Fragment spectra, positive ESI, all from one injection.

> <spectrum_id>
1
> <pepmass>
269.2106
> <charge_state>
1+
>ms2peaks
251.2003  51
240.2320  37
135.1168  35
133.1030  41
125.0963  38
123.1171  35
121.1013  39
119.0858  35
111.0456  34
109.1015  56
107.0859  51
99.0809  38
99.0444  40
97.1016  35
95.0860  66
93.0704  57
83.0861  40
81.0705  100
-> Composition C16H29O3+; not identified further. RT = 4.4 min.
Peaks: 251.2003 = C16H27O2+ (H2O lost); 135.1168 = C10H15+; 123.1171 = C9H15+; 119.0858 = C9H11+; 109.1015 = C8H13+; 107.0859 = C8H11+; 99.0809 = C6H11O+; 99.0444 = C5H7O2+; 97.1016 = C7H13+; 95.0860 = C7H11+; 93.0704 = C7H9+; 83.0861 = C6H11+; 81.0705 = C6H9+

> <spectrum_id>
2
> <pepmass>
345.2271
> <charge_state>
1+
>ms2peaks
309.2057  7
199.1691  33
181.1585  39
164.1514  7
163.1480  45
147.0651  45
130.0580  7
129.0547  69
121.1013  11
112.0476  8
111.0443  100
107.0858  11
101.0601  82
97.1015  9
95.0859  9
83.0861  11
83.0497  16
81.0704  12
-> C18H33O6+; most likely C18H32O6 as [M+H]+. No structure assigned. RT = 4.8 min.
Candidates for C18H32O6 [M+H]+, with the chance of each: O=C(O)CCCCCCCCCCCOC(=O)CCCCC(=O)O (in silico): 0.12; none of these: 0.88
Peaks: 309.2057 = C18H29O4+ (2 H2O lost); 199.1691 = C12H23O2+; 181.1585 = C12H21O+; 163.1480 = C12H19+; 147.0651 = C6H11O4+; 129.0547 = C6H9O3+; 111.0443 = C6H7O2+; 107.0858 = C8H11+; 101.0601 = C5H9O2+; 97.1015 = C7H13+; 95.0859 = C7H11+; 83.0861 = C6H11+; 83.0497 = C5H7O+; 81.0704 = C6H9+

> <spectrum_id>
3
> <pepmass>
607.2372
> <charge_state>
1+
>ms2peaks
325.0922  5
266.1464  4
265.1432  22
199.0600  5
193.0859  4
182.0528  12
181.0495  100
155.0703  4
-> Composition C30H39O13+; not identified further. RT = 3.0 min.
Peaks: 325.0922 = C15H17O8+; 265.1432 = C15H21O4+; 199.0600 = C9H11O5+; 193.0859 = C11H13O3+; 181.0495 = C9H9O4+; 155.0703 = C8H11O3+

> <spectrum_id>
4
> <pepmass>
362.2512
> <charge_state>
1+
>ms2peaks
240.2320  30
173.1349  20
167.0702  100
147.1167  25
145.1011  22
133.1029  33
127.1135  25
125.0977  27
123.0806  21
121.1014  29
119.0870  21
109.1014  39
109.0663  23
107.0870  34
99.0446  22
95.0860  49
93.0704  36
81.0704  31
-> Composition C18H36NO6+; not identified further. RT = 4.3 min.
Peaks: 240.2320 = C15H30NO+; 167.0702 = C9H11O3+; 147.1167 = C11H15+; 145.1011 = C11H13+; 109.1014 = C8H13+; 99.0446 = C5H7O2+; 95.0860 = C7H11+; 93.0704 = C7H9+; 81.0704 = C6H9+

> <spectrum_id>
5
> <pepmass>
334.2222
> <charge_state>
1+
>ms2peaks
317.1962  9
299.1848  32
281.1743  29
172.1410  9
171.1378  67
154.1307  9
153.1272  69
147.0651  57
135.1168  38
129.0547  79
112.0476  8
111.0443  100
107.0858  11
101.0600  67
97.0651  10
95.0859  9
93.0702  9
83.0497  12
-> C16H32NO6+; most likely C16H28O6 as [M+NH4]+. No structure assigned. RT = 4.3 min.
Candidates for C16H28O6 [M+NH4]+, with the chance of each: O=C(O)CCCCCCCCCOC(=O)CCCCC(=O)O (in silico): 0.17; none of these: 0.83
Peaks: 317.1962 = C16H29O6+ (NH3 lost); 299.1848 = C16H27O5+ (H2O + NH3 lost); 281.1743 = C16H25O4+ (2 H2O + NH3 lost); 171.1378 = C10H19O2+; 153.1272 = C10H17O+; 147.0651 = C6H11O4+; 135.1168 = C10H15+; 129.0547 = C6H9O3+; 111.0443 = C6H7O2+; 107.0858 = C8H11+; 101.0600 = C5H9O2+; 97.0651 = C6H9O+; 95.0859 = C7H11+; 93.0702 = C7H9+; 83.0497 = C5H7O+

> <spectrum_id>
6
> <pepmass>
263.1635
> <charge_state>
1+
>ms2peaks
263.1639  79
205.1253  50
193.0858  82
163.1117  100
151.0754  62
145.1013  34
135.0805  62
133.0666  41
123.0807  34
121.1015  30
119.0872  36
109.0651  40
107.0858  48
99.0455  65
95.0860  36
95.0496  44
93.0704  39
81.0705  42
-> C16H23O3+; most likely C16H22O3 as [M+H]+. No structure assigned. RT = 4.3 min.
Peaks: 263.1639 = C16H23O3+ precursor; 193.0858 = C11H13O3+ (C5H10 lost); 163.1117 = C11H15O+; 151.0754 = C9H11O2+; 145.1013 = C11H13+; 109.0651 = C7H9O+; 107.0858 = C8H11+; 95.0860 = C7H11+; 95.0496 = C6H7O+; 93.0704 = C7H9+; 81.0705 = C6H9+

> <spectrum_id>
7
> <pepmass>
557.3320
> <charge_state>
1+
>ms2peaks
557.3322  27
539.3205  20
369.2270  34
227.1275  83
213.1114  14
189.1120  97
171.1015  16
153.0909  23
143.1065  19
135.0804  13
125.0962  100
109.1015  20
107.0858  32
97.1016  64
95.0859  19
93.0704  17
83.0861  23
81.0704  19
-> Precursor ion composition C29H49O10+; no structure assigned. RT = 4.8 min.
Peaks: 557.3322 = C29H49O10+ precursor; 539.3205 = C29H47O9+ (H2O lost); 369.2270 = C20H33O6+; 227.1275 = C12H19O4+; 189.1120 = C9H17O4+; 171.1015 = C9H15O3+; 153.0909 = C9H13O2+; 143.1065 = C8H15O2+; 109.1015 = C8H13+; 107.0858 = C8H11+; 97.1016 = C7H13+; 95.0859 = C7H11+; 93.0704 = C7H9+; 83.0861 = C6H11+; 81.0704 = C6H9+

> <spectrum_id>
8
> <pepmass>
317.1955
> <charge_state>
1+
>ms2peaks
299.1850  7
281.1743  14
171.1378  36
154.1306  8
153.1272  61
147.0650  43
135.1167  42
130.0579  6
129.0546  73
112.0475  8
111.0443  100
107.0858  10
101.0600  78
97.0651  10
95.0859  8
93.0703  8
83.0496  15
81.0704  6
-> C16H29O6+; most likely C16H28O6 as [M+H]+. No structure assigned. RT = 4.3 min.
Peaks: 299.1850 = C16H27O5+ (H2O lost); 281.1743 = C16H25O4+ (2 H2O lost); 171.1378 = C10H19O2+; 153.1272 = C10H17O+; 147.0650 = C6H11O4+; 135.1167 = C10H15+; 129.0546 = C6H9O3+; 111.0443 = C6H7O2+; 107.0858 = C8H11+; 101.0600 = C5H9O2+; 97.0651 = C6H9O+; 95.0859 = C7H11+; 93.0703 = C7H9+; 83.0496 = C5H7O+; 81.0704 = C6H9+

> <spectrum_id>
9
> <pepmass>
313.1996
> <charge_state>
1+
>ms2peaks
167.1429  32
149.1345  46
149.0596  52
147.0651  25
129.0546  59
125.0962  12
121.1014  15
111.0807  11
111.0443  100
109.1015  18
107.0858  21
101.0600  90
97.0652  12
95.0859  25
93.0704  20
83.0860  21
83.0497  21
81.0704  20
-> Composition C17H29O5+; not identified further. RT = 4.6 min.
Peaks: 167.1429 = C11H19O+; 149.0596 = C9H9O2+; 147.0651 = C6H11O4+; 129.0546 = C6H9O3+; 111.0807 = C7H11O+; 111.0443 = C6H7O2+; 109.1015 = C8H13+; 107.0858 = C8H11+; 101.0600 = C5H9O2+; 97.0652 = C6H9O+; 95.0859 = C7H11+; 93.0704 = C7H9+; 83.0860 = C6H11+; 83.0497 = C5H7O+; 81.0704 = C6H9+

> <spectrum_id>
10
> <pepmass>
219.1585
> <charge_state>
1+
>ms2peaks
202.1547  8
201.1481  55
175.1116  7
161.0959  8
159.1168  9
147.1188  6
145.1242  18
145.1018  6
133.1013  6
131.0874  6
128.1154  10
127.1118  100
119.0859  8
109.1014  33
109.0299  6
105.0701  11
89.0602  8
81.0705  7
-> C11H23O4+; most likely C11H22O4 as [M+H]+. No structure assigned. RT = 4.0 min.
Peaks: 201.1481 = C11H21O3+ (H2O lost); 133.1013 = C10H13+ (CH10O4 lost); 127.1118 = C8H15O+ (C3H8O3 lost); 119.0859 = C9H11+; 109.1014 = C8H13+; 105.0701 = C8H9+; 89.0602 = C4H9O2+; 81.0705 = C6H9+

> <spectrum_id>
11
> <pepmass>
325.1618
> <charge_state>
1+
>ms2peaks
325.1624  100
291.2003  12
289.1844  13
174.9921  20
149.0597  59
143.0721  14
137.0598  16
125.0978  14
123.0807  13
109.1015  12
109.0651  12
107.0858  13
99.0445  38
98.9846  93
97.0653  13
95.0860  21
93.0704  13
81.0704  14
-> Composition C15H26NaO6+; not identified further. This ion alone may not settle the call. RT = 4.0 min.
Peaks: 325.1624 = C15H26NaO6+ precursor; 149.0597 = C9H9O2+; 137.0598 = C8H9O2+; 109.1015 = C8H13+; 109.0651 = C7H9O+; 107.0858 = C8H11+; 99.0445 = C5H7O2+; 97.0653 = C6H9O+; 95.0860 = C7H11+; 93.0704 = C7H9+; 81.0704 = C6H9+

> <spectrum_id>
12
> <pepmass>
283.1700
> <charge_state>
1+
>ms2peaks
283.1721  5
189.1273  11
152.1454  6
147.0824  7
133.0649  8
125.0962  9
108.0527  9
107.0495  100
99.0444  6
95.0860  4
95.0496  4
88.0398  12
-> Composition C19H23O2+; not identified further. RT = 3.4 min.
Candidates for C19H24O3 [M+H-H2O]+, with the chance of each: Centrolobol, Oc1ccc(CCCCC(O)CCc2ccc(O)cc2)cc1: 0.10; none of these: 0.90
Peaks: 283.1721 = C19H23O2+ precursor; 189.1273 = C13H17O+ (C6H6O lost); 133.0649 = C9H9O+; 107.0495 = C7H7O+; 99.0444 = C5H7O2+; 95.0860 = C7H11+; 95.0496 = C6H7O+

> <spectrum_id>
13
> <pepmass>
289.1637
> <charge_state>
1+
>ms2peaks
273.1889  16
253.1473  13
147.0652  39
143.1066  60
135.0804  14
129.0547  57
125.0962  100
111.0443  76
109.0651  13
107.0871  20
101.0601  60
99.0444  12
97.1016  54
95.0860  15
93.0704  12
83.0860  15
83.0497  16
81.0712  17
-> Composition C14H25O6+; not identified further. RT = 3.7 min.
Peaks: 147.0652 = C6H11O4+; 143.1066 = C8H15O2+; 129.0547 = C6H9O3+; 111.0443 = C6H7O2+; 109.0651 = C7H9O+; 101.0601 = C5H9O2+; 99.0444 = C5H7O2+; 97.1016 = C7H13+; 95.0860 = C7H11+; 93.0704 = C7H9+; 83.0860 = C6H11+; 83.0497 = C5H7O+

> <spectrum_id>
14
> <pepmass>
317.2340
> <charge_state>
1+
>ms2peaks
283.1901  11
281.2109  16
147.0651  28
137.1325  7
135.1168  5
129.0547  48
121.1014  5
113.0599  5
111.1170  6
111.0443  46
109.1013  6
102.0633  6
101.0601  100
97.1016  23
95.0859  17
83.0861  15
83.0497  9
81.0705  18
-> C17H33O5+; most likely C17H32O5 as [M+H]+. No structure assigned. RT = 4.7 min.
Peaks: 283.1901 = C16H27O4+ (CH6O lost); 281.2109 = C17H29O3+ (2 H2O lost); 147.0651 = C6H11O4+; 137.1325 = C10H17+; 135.1168 = C10H15+; 129.0547 = C6H9O3+; 113.0599 = C6H9O2+; 111.1170 = C8H15+; 111.0443 = C6H7O2+; 109.1013 = C8H13+; 101.0601 = C5H9O2+; 97.1016 = C7H13+; 95.0859 = C7H11+; 83.0861 = C6H11+; 83.0497 = C5H7O+; 81.0705 = C6H9+

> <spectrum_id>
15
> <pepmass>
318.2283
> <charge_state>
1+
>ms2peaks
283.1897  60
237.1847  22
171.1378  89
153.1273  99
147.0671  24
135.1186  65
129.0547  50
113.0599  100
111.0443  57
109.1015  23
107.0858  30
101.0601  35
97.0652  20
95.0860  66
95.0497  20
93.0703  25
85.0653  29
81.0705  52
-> C16H32NO5+; most likely C16H28O5 as [M+NH4]+. No structure assigned. RT = 4.6 min.
Peaks: 283.1897 = C16H27O4+ (H2O + NH3 lost); 237.1847 = C15H25O2+ (CH7NO3 lost); 171.1378 = C10H19O2+; 153.1273 = C10H17O+; 129.0547 = C6H9O3+; 113.0599 = C6H9O2+; 111.0443 = C6H7O2+; 109.1015 = C8H13+; 107.0858 = C8H11+; 101.0601 = C5H9O2+; 97.0652 = C6H9O+; 95.0860 = C7H11+; 95.0497 = C6H7O+; 93.0703 = C7H9+; 85.0653 = C5H9O+; 81.0705 = C6H9+

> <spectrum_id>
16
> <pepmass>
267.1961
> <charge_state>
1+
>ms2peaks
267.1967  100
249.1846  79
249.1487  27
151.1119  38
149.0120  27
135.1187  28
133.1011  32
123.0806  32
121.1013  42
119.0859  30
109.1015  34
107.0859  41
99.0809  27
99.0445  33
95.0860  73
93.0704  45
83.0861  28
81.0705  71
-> Composition C16H27O3+; not identified further. RT = 4.8 min.
Peaks: 267.1967 = C16H27O3+ precursor; 249.1846 = C16H25O2+ (H2O lost); 151.1119 = C10H15O+; 133.1011 = C10H13+; 119.0859 = C9H11+; 109.1015 = C8H13+; 107.0859 = C8H11+; 99.0809 = C6H11O+; 99.0445 = C5H7O2+; 95.0860 = C7H11+; 93.0704 = C7H9+; 83.0861 = C6H11+; 81.0705 = C6H9+

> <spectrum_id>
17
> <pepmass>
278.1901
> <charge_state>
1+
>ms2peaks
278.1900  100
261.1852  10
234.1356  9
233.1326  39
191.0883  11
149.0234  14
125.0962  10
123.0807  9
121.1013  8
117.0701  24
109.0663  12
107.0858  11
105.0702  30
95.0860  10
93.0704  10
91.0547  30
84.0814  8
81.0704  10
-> Composition C20H24N+; not identified further. RT = 4.0 min.
Peaks: 278.1900 = C20H24N+ precursor; 233.1326 = C18H17+ (C2H7N lost); 117.0701 = C9H9+; 107.0858 = C8H11+; 105.0702 = C8H9+; 95.0860 = C7H11+; 93.0704 = C7H9+; 91.0547 = C7H7+; 84.0814 = C5H10N+; 81.0704 = C6H9+

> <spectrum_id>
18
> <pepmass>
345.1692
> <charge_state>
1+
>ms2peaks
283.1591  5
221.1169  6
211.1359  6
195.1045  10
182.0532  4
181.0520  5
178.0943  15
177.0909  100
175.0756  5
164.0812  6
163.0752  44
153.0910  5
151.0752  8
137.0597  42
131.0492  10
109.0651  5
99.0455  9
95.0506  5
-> C20H25O5+; most likely C20H24O5 as [M+H]+. No structure assigned. RT = 2.8 min.
Peaks: 221.1169 = C13H17O3+; 177.0909 = C11H13O2+; 175.0756 = C11H11O2+; 163.0752 = C10H11O2+; 153.0910 = C9H13O2+; 151.0752 = C9H11O2+; 137.0597 = C8H9O2+; 131.0492 = C9H7O+; 109.0651 = C7H9O+

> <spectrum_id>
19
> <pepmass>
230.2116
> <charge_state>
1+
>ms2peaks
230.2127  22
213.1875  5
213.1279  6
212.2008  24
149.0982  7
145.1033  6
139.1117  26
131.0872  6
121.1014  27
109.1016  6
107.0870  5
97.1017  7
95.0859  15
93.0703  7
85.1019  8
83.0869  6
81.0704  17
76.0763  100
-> C13H28NO2+; most likely C13H27NO2 as [M+H]+. No structure assigned. RT = 4.4 min.
Candidates for C13H27NO2 [M+H]+, with the chance of each: N-(2-hydroxypropyl)decanamide, CCCCCCCCCC(=O)NCC(C)O: 0.38; none of these: 0.62
Peaks: 230.2127 = C13H28NO2+ precursor; 212.2008 = C13H26NO+ (H2O lost); 109.1016 = C8H13+; 97.1017 = C7H13+; 95.0859 = C7H11+; 93.0703 = C7H9+; 85.1019 = C6H13+; 81.0704 = C6H9+; 76.0763 = C3H10NO+

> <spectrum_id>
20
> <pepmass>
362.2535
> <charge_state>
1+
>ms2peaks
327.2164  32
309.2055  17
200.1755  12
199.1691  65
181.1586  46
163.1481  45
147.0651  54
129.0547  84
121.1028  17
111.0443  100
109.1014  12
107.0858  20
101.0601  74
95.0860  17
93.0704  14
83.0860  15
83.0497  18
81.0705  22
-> C18H36NO6+; most likely C18H32O6 as [M+NH4]+. No structure assigned. RT = 4.9 min.
Candidates for C18H32O6 [M+NH4]+, with the chance of each: O=C(O)CCCCCCCCCCCOC(=O)CCCCC(=O)O (in silico): 0.12; none of these: 0.88
Peaks: 327.2164 = C18H31O5+ (H2O + NH3 lost); 309.2055 = C18H29O4+ (2 H2O + NH3 lost); 199.1691 = C12H23O2+; 181.1586 = C12H21O+; 163.1481 = C12H19+; 147.0651 = C6H11O4+; 129.0547 = C6H9O3+; 111.0443 = C6H7O2+; 109.1014 = C8H13+; 107.0858 = C8H11+; 101.0601 = C5H9O2+; 95.0860 = C7H11+; 93.0704 = C7H9+; 83.0860 = C6H11+; 83.0497 = C5H7O+; 81.0705 = C6H9+

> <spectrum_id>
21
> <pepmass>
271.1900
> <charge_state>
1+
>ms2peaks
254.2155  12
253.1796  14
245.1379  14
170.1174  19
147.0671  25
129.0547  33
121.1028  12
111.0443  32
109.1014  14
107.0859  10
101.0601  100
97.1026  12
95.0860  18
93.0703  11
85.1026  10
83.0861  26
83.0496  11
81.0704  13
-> Composition C15H27O4+; not identified further. RT = 4.1 min.
Candidates for C15H26O4 [M+H]+, with the chance of each: 6-[(Z)-non-3-enoxy]-6-oxohexanoic acid, CCCCCC=CCCOC(=O)CCCCC(=O)O: 0.15; none of these: 0.85
Peaks: 253.1796 = C15H25O3+ (H2O lost); 129.0547 = C6H9O3+; 111.0443 = C6H7O2+; 109.1014 = C8H13+; 107.0859 = C8H11+; 101.0601 = C5H9O2+; 95.0860 = C7H11+; 93.0703 = C7H9+; 83.0861 = C6H11+; 83.0496 = C5H7O+; 81.0704 = C6H9+

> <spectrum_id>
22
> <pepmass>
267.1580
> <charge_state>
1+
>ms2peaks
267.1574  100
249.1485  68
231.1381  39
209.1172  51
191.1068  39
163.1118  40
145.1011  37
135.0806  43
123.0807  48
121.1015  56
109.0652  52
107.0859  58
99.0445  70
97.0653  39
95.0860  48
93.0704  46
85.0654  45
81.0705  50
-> Unknown. RT = 3.4 min

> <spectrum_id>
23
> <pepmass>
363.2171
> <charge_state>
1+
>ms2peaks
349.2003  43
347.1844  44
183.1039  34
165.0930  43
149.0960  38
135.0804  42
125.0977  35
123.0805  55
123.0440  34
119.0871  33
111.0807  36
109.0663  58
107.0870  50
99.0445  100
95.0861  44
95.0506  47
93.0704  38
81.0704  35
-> Composition C21H31O5+; not identified further. RT = 3.5 min.
Peaks: 349.2003 = C20H29O5+ (CH2 lost); 347.1844 = C20H27O5+ (CH4 lost); 149.0960 = C10H13O+; 123.0440 = C7H7O2+; 111.0807 = C7H11O+; 99.0445 = C5H7O2+; 95.0861 = C7H11+; 93.0704 = C7H9+; 81.0704 = C6H9+

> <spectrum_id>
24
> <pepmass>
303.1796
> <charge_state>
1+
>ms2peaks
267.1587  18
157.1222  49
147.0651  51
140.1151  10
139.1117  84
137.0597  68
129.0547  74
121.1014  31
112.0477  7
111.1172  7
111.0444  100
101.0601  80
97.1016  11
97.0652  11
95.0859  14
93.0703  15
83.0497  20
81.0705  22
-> Composition C15H27O6+; not identified further. RT = 4.0 min.
Peaks: 267.1587 = C15H23O4+ (2 H2O lost); 157.1222 = C9H17O2+; 147.0651 = C6H11O4+; 139.1117 = C9H15O+; 137.0597 = C8H9O2+; 129.0547 = C6H9O3+; 111.1172 = C8H15+; 111.0444 = C6H7O2+; 101.0601 = C5H9O2+; 97.1016 = C7H13+; 97.0652 = C6H9O+; 95.0859 = C7H11+; 93.0703 = C7H9+; 83.0497 = C5H7O+; 81.0705 = C6H9+

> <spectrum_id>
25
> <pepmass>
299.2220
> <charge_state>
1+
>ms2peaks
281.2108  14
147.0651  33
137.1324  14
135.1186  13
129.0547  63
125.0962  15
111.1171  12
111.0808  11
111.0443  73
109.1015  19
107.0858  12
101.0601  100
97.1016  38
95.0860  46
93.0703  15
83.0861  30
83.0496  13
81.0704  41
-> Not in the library, but it fragments like FA 16:1 offset by +43.9898 = +CO2. 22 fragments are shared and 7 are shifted. So [M+H]+ of C17H30O4. The link is tentative. RT = 4.7 min.
Peaks: 281.2108 = C17H29O3+ (H2O lost); 137.1324 = C10H17+; 129.0547 = C6H9O3+; 111.1171 = C8H15+; 111.0808 = C7H11O+; 111.0443 = C6H7O2+; 109.1015 = C8H13+; 107.0858 = C8H11+; 101.0601 = C5H9O2+; 97.1016 = C7H13+; 95.0860 = C7H11+; 93.0703 = C7H9+; 83.0861 = C6H11+; 83.0496 = C5H7O+; 81.0704 = C6H9+

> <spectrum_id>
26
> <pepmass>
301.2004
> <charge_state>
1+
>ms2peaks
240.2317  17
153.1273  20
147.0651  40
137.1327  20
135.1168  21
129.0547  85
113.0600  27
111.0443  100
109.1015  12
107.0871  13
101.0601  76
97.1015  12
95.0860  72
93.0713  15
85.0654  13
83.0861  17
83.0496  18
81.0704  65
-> Tentative composition C16H29O5+. RT = 4.7 min.
Peaks: 153.1273 = C10H17O+; 147.0651 = C6H11O4+; 137.1327 = C10H17+; 135.1168 = C10H15+; 129.0547 = C6H9O3+; 113.0600 = C6H9O2+; 111.0443 = C6H7O2+; 109.1015 = C8H13+; 101.0601 = C5H9O2+; 97.1015 = C7H13+; 95.0860 = C7H11+; 85.0654 = C5H9O+; 83.0861 = C6H11+; 83.0496 = C5H7O+; 81.0704 = C6H9+

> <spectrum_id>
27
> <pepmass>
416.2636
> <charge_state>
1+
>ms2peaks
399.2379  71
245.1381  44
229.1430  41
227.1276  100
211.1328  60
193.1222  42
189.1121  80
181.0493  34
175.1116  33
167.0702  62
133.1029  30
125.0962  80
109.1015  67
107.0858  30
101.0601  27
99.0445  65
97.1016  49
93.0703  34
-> Tentative composition C21H38NO7+. RT = 4.3 min.
Peaks: 399.2379 = C21H35O7+ (NH3 lost); 245.1381 = C12H21O5+; 229.1430 = C12H21O4+; 227.1276 = C12H19O4+; 211.1328 = C12H19O3+; 193.1222 = C12H17O2+; 189.1121 = C9H17O4+; 181.0493 = C9H9O4+; 175.1116 = C12H15O+; 167.0702 = C9H11O3+; 109.1015 = C8H13+; 107.0858 = C8H11+; 101.0601 = C5H9O2+; 99.0445 = C5H7O2+; 97.1016 = C7H13+; 93.0703 = C7H9+

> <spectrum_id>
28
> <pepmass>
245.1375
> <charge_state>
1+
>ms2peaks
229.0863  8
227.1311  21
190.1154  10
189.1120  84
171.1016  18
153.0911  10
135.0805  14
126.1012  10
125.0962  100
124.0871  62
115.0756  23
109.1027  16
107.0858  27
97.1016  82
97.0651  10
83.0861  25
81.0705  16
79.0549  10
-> No annotation. RT = 4.1 min

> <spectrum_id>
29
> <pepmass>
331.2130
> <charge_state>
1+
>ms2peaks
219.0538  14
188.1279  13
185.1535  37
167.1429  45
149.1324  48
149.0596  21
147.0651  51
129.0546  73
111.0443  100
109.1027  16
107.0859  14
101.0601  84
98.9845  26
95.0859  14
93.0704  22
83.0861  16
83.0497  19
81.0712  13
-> C17H31O6+; most likely C17H30O6 as [M+H]+. No structure assigned. RT = 4.6 min.
Candidates for C17H30O6 [M+H]+, with the chance of each: O=C(O)CCCCCCCCCCOC(=O)CCCCC(=O)O (in silico): 0.08; CCCCCCCCC(CC(=O)O)OC(=O)CCCCC(=O)O (in silico): 0.03; none of these: 0.89
Peaks: 185.1535 = C11H21O2+; 167.1429 = C11H19O+; 149.1324 = C11H17+; 149.0596 = C9H9O2+; 147.0651 = C6H11O4+; 129.0546 = C6H9O3+; 111.0443 = C6H7O2+; 107.0859 = C8H11+; 101.0601 = C5H9O2+; 95.0859 = C7H11+; 93.0704 = C7H9+; 83.0861 = C6H11+; 83.0497 = C5H7O+

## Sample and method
Study organism: Bike
Acquired on: Q Exactive
Preparation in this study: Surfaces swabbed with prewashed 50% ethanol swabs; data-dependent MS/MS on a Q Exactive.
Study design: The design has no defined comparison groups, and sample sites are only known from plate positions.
This injection: material: swab of bike, helmet or lock surface; extract: 50% ethanol swab; setting: bike and helmet surfaces
Project: Wide MS Course Human Habitat Group 1
Accession: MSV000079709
